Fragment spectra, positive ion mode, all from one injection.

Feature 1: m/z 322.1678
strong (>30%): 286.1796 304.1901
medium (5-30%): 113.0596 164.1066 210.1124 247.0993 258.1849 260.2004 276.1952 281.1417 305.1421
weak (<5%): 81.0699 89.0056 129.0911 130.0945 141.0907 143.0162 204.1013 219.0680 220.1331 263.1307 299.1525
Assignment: Not annotated. RT = 261 s

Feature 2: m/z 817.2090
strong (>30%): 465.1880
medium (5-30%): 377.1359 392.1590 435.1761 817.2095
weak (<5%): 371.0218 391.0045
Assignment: Unknown. RT = 259 s

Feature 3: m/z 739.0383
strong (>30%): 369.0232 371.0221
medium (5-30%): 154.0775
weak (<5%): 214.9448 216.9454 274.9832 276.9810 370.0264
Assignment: Unknown. RT = 260 s

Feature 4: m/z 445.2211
strong (>30%): 143.0701 [C7H11O3+] 173.0959 [C12H13O+]
medium (5-30%): 87.0440 [C4H7O2+] 135.0438 [C8H7O2+] 277.1427 [C16H21O4+]
weak (<5%): 107.0490 131.0489 [C9H7O+] 133.0645 135.0799 145.0645 [C10H9O+] 145.1008 259.1321
Assignment: Ion C25H33O7+, likely [M+H]+ of C25H32O7; structure open. Likely class: Benzene and substituted derivatives. Confidence 0.97. RT = 257 s.
Chance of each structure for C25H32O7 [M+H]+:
  C=C(C)C(=O)OCC(O)COc1ccc(C(C)(C)c2ccc(OCC(O)CO)cc2)cc1 (in silico) (22%)
  other (78%)

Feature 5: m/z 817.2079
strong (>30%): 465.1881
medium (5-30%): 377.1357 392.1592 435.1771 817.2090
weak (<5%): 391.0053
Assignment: Unknown. RT = 258 s

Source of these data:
Organism: Homo sapiens
Mass spectrometer: Q Exactive
Study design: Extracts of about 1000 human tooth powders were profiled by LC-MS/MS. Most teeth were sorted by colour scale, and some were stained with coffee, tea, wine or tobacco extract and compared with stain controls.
This injection: method: C18 reverse phase, ESI positive, Q Exactive; extract: methanol-water (1:1); material: tooth powder; clinical group: no disease reported
Project: phase2 1000 teeth
